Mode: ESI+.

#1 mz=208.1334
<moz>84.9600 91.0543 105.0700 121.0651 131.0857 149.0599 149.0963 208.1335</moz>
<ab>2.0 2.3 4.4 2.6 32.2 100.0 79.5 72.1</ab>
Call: The ion is C12H18NO2+. Elutes at 133 s.
Annotated peaks: 208.1335 precursor; 149.0963 C10H13O+ loss of C2H5NO; 149.0599 C9H9O2+ loss of C3H9N; 131.0857 C10H11+ loss of C2H7NO2; 105.0700 C8H9+ loss of C4H9NO2

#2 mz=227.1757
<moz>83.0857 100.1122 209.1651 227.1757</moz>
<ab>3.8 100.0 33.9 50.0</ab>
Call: The ion is C12H23N2O2+. Elutes at 134 s.
Annotated peaks: 227.1757 precursor; 209.1651 C12H21N2O+ loss of H2O; 100.1122 C6H14N+ loss of C6H9NO2

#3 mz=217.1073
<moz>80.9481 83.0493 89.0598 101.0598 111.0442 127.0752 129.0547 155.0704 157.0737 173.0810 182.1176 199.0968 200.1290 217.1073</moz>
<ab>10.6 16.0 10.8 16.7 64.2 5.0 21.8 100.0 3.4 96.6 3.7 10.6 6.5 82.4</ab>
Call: The ion is C10H17O5+. Elutes at 135 s.
Annotated peaks: 217.1073 precursor; 199.0968 C10H15O4+ loss of H2O; 173.0810 C8H13O4+ loss of C2H4O; 155.0704 C8H11O3+ loss of C2H6O2; 129.0547 C6H9O3+ loss of C4H8O2; 127.0752 C7H11O2+ loss of C3H6O3; 111.0442 C6H7O2+ loss of C4H10O3; 101.0598 C5H9O2+ loss of C5H8O3; 89.0598 C4H9O2+ loss of C6H8O3; 83.0493 C5H7O+ loss of C5H10O4

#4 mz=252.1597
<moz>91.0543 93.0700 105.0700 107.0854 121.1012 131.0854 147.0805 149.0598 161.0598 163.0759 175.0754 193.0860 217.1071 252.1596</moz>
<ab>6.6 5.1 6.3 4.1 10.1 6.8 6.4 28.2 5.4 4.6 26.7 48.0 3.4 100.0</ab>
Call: The ion is C14H22NO3+. Elutes at 136 s.
Annotated peaks: 252.1596 precursor; 193.0860 C11H13O3+ loss of C3H9N; 175.0754 C11H11O2+ loss of C3H11NO; 163.0759 C10H11O2+ loss of C4H11NO; 149.0598 C9H9O2+ loss of C5H13NO; 147.0805 C10H11O+ loss of C4H11NO2; 131.0854 C10H11+ loss of C4H11NO3; 121.1012 C9H13+ loss of C5H9NO3; 107.0854 C8H11+ loss of C6H11NO3; 105.0700 C8H9+ loss of C6H13NO3; 93.0700 C7H9+ loss of C7H13NO3; 91.0543 C7H7+ loss of C7H15NO3

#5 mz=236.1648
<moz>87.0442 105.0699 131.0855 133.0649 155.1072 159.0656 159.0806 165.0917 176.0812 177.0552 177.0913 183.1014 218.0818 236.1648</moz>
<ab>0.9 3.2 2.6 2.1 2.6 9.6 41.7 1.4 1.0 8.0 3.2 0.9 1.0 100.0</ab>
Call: The ion is C14H22NO2+. Elutes at 138 s.
Annotated peaks: 236.1648 precursor; 177.0913 C11H13O2+ loss of C3H9N; 159.0806 C11H11O+ loss of C3H11NO; 155.1072 C9H15O2+ loss of C5H7N; 133.0649 C9H9O+ loss of C5H13NO; 131.0855 C10H11+ loss of C4H11NO2; 105.0699 C8H9+ loss of C6H13NO2

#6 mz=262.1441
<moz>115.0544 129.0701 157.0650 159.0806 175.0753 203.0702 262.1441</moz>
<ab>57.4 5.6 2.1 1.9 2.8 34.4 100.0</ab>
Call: The ion is C15H20NO3+. Elutes at 139 s.
Annotated peaks: 262.1441 precursor; 203.0702 C12H11O3+ loss of C3H9N; 175.0753 C11H11O2+ loss of C4H9NO; 129.0701 C10H9+ loss of C5H11NO3; 115.0544 C9H7+ loss of C6H13NO3

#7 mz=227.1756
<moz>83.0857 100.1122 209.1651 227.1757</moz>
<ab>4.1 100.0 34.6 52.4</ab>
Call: The ion is C12H23N2O2+. Elutes at 140 s.
Annotated peaks: 227.1757 precursor; 209.1651 C12H21N2O+ loss of H2O; 100.1122 C6H14N+ loss of C6H9NO2; 83.0857 C6H11+ loss of C6H12N2O2

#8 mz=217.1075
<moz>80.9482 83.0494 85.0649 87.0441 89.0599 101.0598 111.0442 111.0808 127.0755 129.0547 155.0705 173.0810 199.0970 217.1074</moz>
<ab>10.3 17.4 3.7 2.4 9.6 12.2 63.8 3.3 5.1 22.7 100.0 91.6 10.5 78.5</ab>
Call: The ion is C10H17O5+. Elutes at 140 s.
Annotated peaks: 217.1074 precursor; 199.0970 C10H15O4+ loss of H2O; 173.0810 C8H13O4+ loss of C2H4O; 155.0705 C8H11O3+ loss of C2H6O2; 129.0547 C6H9O3+ loss of C4H8O2; 127.0755 C7H11O2+ loss of C3H6O3; 111.0442 C6H7O2+ loss of C4H10O3; 101.0598 C5H9O2+ loss of C5H8O3; 89.0599 C4H9O2+ loss of C6H8O3; 83.0494 C5H7O+ loss of C5H10O4

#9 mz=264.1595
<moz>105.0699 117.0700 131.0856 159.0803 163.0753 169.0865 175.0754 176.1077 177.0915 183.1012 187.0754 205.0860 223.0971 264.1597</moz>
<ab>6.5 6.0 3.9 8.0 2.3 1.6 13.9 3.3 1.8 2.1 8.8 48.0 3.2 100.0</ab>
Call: The ion is C15H22NO3+. Elutes at 142 s.
Annotated peaks: 264.1597 precursor; 205.0860 C12H13O3+ loss of C3H9N; 187.0754 C12H11O2+ loss of C3H11NO; 183.1012 C10H15O3+ loss of C5H7N; 176.1077 C11H14NO+ loss of C4H8O2; 175.0754 C11H11O2+ loss of C4H11NO; 163.0753 C10H11O2+ loss of C5H11NO; 159.0803 C11H11O+ loss of C4H11NO2; 131.0856 C10H11+ loss of C5H11NO3; 117.0700 C9H9+ loss of C6H13NO3; 105.0699 C8H9+ loss of C7H13NO3

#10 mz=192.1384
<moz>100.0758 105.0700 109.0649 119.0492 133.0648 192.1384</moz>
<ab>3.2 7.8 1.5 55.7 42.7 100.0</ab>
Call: The ion is C12H18NO+. Likely class: Benzene and substituted derivatives. Elutes at 144 s.
Annotated peaks: 192.1384 precursor; 133.0648 C9H9O+ loss of C3H9N; 119.0492 C8H7O+ loss of C4H11N; 105.0700 C8H9+ loss of C4H9NO; 100.0758 C5H10NO+ loss of C7H8

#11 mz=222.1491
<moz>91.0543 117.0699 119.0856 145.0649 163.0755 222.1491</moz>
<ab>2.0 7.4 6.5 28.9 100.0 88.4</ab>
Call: The ion is C13H20NO2+. Elutes at 145 s.
Annotated peaks: 222.1491 precursor; 163.0755 C10H11O2+ loss of C3H9N; 145.0649 C10H9O+ loss of C3H11NO; 119.0856 C9H11+ loss of C4H9NO2; 117.0699 C9H9+ loss of C4H11NO2

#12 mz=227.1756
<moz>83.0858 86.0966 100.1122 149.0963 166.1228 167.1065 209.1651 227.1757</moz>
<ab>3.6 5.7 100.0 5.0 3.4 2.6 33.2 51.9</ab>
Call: The ion is C12H23N2O2+. Elutes at 146 s.
Annotated peaks: 227.1757 precursor; 209.1651 C12H21N2O+ loss of H2O; 149.0963 C10H13O+ loss of C2H10N2O; 100.1122 C6H14N+ loss of C6H9NO2; 86.0966 C5H12N+ loss of C7H11NO2

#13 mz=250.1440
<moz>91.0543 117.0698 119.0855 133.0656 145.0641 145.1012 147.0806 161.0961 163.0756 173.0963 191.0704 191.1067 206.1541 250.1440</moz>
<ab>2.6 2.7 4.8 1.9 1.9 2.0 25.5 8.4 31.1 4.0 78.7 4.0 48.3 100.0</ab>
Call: The ion is C14H20NO3+. Elutes at 147 s.
Annotated peaks: 250.1440 precursor; 206.1541 C13H20NO+ loss of CO2; 191.1067 C12H15O2+ loss of C2H5NO; 191.0704 C11H11O3+ loss of C3H9N; 173.0963 C12H13O+ loss of C2H7NO2; 163.0756 C10H11O2+ loss of C4H9NO; 161.0961 C11H13O+ loss of C3H7NO2; 147.0806 C10H11O+ loss of C4H9NO2; 119.0855 C9H11+ loss of C5H9NO3

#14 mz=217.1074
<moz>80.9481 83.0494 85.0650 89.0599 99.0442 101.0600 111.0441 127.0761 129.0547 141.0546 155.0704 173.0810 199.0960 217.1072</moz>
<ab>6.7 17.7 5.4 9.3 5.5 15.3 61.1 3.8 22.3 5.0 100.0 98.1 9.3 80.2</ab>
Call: The ion is C10H17O5+. Elutes at 148 s.
Annotated peaks: 217.1072 precursor; 199.0960 C10H15O4+ loss of H2O; 173.0810 C8H13O4+ loss of C2H4O; 155.0704 C8H11O3+ loss of C2H6O2; 141.0546 C7H9O3+ loss of C3H8O2; 129.0547 C6H9O3+ loss of C4H8O2; 111.0441 C6H7O2+ loss of C4H10O3; 101.0600 C5H9O2+ loss of C5H8O3; 99.0442 C5H7O2+ loss of C5H10O3; 89.0599 C4H9O2+ loss of C6H8O3; 85.0650 C5H9O+ loss of C5H8O4; 83.0494 C5H7O+ loss of C5H10O4

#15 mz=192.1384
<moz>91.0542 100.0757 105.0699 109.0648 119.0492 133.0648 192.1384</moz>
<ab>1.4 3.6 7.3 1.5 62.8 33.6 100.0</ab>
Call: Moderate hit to DEET, CCN(CC)C(=O)c1cccc(C)c1; C12H17NO as [M+H]+. The formula is firmer than the structure. (Benzene and substituted derivatives). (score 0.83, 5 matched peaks). Elutes at 150 s.
Annotated peaks: 192.1384 precursor; 133.0648 C9H9O+ loss of C3H9N; 119.0492 C8H7O+ loss of C4H11N; 109.0648 C7H9O+ loss of C5H9N; 105.0699 C8H9+ loss of C4H9NO; 100.0757 C5H10NO+ loss of C7H8; 91.0542 C7H7+ loss of C5H11NO

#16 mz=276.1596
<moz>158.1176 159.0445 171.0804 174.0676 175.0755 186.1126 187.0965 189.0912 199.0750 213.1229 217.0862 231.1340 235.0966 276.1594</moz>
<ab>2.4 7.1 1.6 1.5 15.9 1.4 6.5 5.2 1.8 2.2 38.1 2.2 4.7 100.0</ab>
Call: The ion is C16H22NO3+. Elutes at 150 s.
Annotated peaks: 276.1594 precursor; 217.0862 C13H13O3+ loss of C3H9N; 199.0750 C13H11O2+ loss of C3H11NO; 189.0912 C12H13O2+ loss of C4H9NO; 175.0755 C11H11O2+ loss of C5H11NO; 171.0804 C12H11O+ loss of C4H11NO2; 159.0445 C10H7O2+ loss of C6H15NO; 158.1176 C8H16NO2+ loss of C8H6O

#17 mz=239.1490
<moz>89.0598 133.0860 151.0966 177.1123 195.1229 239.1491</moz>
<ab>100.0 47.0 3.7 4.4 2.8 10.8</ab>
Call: The ion is C10H23O6+. Likely class: Organooxygen compounds. Possibly formed in the source. Elutes at 150 s.
Annotated peaks: 239.1491 precursor; 177.1123 C8H17O4+ loss of C2H6O2; 133.0860 C6H13O3+ loss of C4H10O3; 89.0598 C4H9O2+ loss of C6H14O4

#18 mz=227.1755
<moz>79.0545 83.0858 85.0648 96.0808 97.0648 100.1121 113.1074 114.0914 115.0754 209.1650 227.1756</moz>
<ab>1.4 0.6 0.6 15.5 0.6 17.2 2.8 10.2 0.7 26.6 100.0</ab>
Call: The ion is C12H23N2O2+. Elutes at 152 s.
Annotated peaks: 227.1756 precursor; 209.1650 C12H21N2O+ loss of H2O; 114.0914 C6H12NO+ loss of C6H11NO; 113.1074 C6H13N2+ loss of C6H10O2; 100.1121 C6H14N+ loss of C6H9NO2; 96.0808 C6H10N+ loss of C6H13NO2; 79.0545 C6H7+ loss of C6H16N2O2

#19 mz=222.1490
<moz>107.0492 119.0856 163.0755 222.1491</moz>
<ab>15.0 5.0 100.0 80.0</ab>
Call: The ion is C13H20NO2+. Elutes at 154 s.
Annotated peaks: 222.1491 precursor; 163.0755 C10H11O2+ loss of C3H9N; 119.0856 C9H11+ loss of C4H9NO2; 107.0492 C7H7O+ loss of C6H13NO

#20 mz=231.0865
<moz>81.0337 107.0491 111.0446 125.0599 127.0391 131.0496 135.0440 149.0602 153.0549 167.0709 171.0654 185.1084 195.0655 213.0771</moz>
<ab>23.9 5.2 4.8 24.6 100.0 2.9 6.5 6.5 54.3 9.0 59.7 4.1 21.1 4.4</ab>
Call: The ion is C10H15O6+. Elutes at 155 s.
Annotated peaks: 195.0655 C10H11O4+ loss of 2 H2O; 171.0654 C8H11O4+ loss of C2H4O2; 167.0709 C9H11O3+ loss of CH2O2 + H2O; 153.0549 C8H9O3+ loss of C2H6O3; 149.0602 C9H9O2+ loss of CH6O4; 135.0440 C8H7O2+ loss of C2H8O4; 127.0391 C6H7O3+ loss of C4H8O3; 125.0599 C7H9O2+ loss of C3H6O4; 111.0446 C6H7O2+ loss of C4H8O4; 107.0491 C7H7O+ loss of C3H8O5; 81.0337 C5H5O+ loss of C5H10O5

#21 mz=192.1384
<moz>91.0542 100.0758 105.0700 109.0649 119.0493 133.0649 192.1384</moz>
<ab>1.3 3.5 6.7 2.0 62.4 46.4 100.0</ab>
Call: The ion is C12H18NO+. Likely class: Benzene and substituted derivatives. Elutes at 155 s.
Annotated peaks: 192.1384 precursor; 133.0649 C9H9O+ loss of C3H9N; 119.0493 C8H7O+ loss of C4H11N; 105.0700 C8H9+ loss of C4H9NO; 100.0758 C5H10NO+ loss of C7H8

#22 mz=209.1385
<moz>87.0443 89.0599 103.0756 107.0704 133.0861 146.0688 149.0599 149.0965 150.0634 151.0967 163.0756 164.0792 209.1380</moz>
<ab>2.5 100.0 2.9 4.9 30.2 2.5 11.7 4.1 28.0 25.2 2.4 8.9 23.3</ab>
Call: Ion C9H21O5+, likely [M+H]+ of C9H20O5; structure open. Likely class: Organooxygen compounds. Elutes at 156 s.
Annotated peaks: 209.1380 precursor; 151.0967 C6H15O4+ loss of C3H6O; 133.0861 C6H13O3+ loss of C3H8O2; 107.0704 C4H11O3+ loss of C5H10O2; 89.0599 C4H9O2+ loss of C5H12O3
Candidates for C9H20O5 [M+H]+, with the chance of each: 2-[2-[2-(2-hydroxyethoxy)ethoxy]ethoxy]propan-1-ol, CC(CO)OCCOCCOCCO (in silico), p=0.16; COCCOCCOCCOCCO, p=0.06; other, p=0.78

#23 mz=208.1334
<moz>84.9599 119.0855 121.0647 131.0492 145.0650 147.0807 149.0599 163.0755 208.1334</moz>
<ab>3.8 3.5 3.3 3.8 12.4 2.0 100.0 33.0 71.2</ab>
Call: The ion is C12H18NO2+. Elutes at 156 s.
Annotated peaks: 208.1334 precursor; 163.0755 C10H11O2+ loss of C2H7N; 149.0599 C9H9O2+ loss of C3H9N; 145.0650 C10H9O+ loss of C2H9NO

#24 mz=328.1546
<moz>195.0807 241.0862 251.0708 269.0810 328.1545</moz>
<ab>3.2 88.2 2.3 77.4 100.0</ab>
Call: The ion is C19H22NO4+. Elutes at 157 s.
Annotated peaks: 328.1545 precursor; 269.0810 C16H13O4+ loss of C3H9N; 241.0862 C15H13O3+ loss of C4H9NO

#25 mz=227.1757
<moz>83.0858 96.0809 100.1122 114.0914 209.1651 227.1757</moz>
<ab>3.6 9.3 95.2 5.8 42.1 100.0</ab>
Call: The ion is C12H23N2O2+. Elutes at 158 s.
Annotated peaks: 227.1757 precursor; 209.1651 C12H21N2O+ loss of H2O; 114.0914 C6H12NO+ loss of C6H11NO; 100.1122 C6H14N+ loss of C6H9NO2; 96.0809 C6H10N+ loss of C6H13NO2

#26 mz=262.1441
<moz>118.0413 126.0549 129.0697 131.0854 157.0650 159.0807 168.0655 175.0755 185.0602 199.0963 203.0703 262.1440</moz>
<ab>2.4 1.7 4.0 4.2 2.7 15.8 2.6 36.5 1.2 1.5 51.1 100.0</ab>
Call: The ion is C15H20NO3+. Elutes at 160 s.
Annotated peaks: 262.1440 precursor; 203.0703 C12H11O3+ loss of C3H9N; 175.0755 C11H11O2+ loss of C4H9NO; 168.0655 C8H10NO3+ loss of C7H10; 159.0807 C11H11O+ loss of C4H9NO2; 157.0650 C11H9O+ loss of C4H11NO2; 131.0854 C10H11+ loss of C5H9NO3; 129.0697 C10H9+ loss of C5H11NO3

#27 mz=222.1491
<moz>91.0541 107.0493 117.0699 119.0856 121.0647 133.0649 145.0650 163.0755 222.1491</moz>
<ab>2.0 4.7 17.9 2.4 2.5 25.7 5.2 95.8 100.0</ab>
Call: The ion is C13H20NO2+. Elutes at 160 s.
Annotated peaks: 222.1491 precursor; 163.0755 C10H11O2+ loss of C3H9N; 145.0650 C10H9O+ loss of C3H11NO; 133.0649 C9H9O+ loss of C4H11NO; 117.0699 C9H9+ loss of C4H11NO2; 107.0493 C7H7O+ loss of C6H13NO

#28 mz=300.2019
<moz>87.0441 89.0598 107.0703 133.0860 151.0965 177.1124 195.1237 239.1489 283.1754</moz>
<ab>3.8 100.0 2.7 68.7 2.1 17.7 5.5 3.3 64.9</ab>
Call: Best structure, with high confidence: Hexaethylene glycol, OCCOCCOCCOCCOCCOCCO (C12H26O7, [M+NH4]+). Likely class: Organooxygen compounds. Elutes at 163 s.
Annotated peaks: 283.1754 C12H27O7+ loss of NH3; 195.1237 C8H19O5+ (piece *OCCOCCOCCOCCO); 133.0860 C6H13O3+ (piece *CCOCCOCCO); 89.0598 C4H9O2+ (piece *CCOCCO)
Candidates for C12H26O7 [M+NH4]+, with the chance of each: Hexaethylene glycol, OCCOCCOCCOCCOCCOCCO, p=0.95; other, p=0.05

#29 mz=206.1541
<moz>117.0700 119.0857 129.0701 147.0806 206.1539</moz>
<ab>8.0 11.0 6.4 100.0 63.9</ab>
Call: The ion is C13H20NO+. Elutes at 165 s.
Annotated peaks: 206.1539 precursor; 147.0806 C10H11O+ loss of C3H9N; 129.0701 C10H9+ loss of C3H11NO; 119.0857 C9H11+ loss of C4H9NO; 117.0700 C9H9+ loss of C4H11NO

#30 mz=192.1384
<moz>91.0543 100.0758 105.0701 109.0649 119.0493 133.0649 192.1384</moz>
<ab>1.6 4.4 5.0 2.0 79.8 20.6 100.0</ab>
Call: C12H17NO, seen as [M+H]+. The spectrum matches DEET, CCN(CC)C(=O)c1cccc(C)c1 (MSI level 2). Compound class: Benzene and substituted derivatives. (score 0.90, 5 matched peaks). Elutes at 167 s.
Annotated peaks: 192.1384 precursor; 133.0649 C9H9O+ loss of C3H9N; 119.0493 C8H7O+ (piece *C(=O)c1cccc(C)c1); 109.0649 C7H9O+ loss of C5H9N; 105.0701 C8H9+ loss of C4H9NO; 100.0758 C5H10NO+ (piece *C(=O)N(CC)CC); 91.0543 C7H7+ (piece *c1cccc(C)c1)

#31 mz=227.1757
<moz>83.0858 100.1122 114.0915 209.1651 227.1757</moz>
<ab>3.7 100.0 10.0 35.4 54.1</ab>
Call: The ion is C12H23N2O2+. Elutes at 169 s.
Annotated peaks: 227.1757 precursor; 209.1651 C12H21N2O+ loss of H2O; 114.0915 C6H12NO+ loss of C6H11NO; 100.1122 C6H14N+ loss of C6H9NO2

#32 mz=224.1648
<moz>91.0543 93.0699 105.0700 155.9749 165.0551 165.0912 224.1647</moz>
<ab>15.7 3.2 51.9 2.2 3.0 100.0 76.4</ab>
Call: The ion is C13H22NO2+. Elutes at 171 s.
Annotated peaks: 224.1647 precursor; 165.0912 C10H13O2+ loss of C3H9N; 105.0700 C8H9+ loss of C5H13NO2; 91.0543 C7H7+ loss of C6H15NO2

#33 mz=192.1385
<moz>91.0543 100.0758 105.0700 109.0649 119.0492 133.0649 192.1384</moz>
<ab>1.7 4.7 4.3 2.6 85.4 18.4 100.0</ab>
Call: Level 2: DEET | C12H17NO | [M+H]+ | CCN(CC)C(=O)c1cccc(C)c1. (Benzene and substituted derivatives). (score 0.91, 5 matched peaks). Elutes at 174 s.
Annotated peaks: 192.1384 precursor; 133.0649 C9H9O+ loss of C3H9N; 119.0492 C8H7O+ (piece *C(=O)c1cccc(C)c1); 109.0649 C7H9O+ loss of C5H9N; 105.0700 C8H9+ loss of C4H9NO; 100.0758 C5H10NO+ (piece *C(=O)N(CC)CC); 91.0543 C7H7+ (piece *c1cccc(C)c1)

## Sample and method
MS platform: Q Exactive
Sample: run type: blank
Project: Moorea2021 Diel PearlJam Recharge
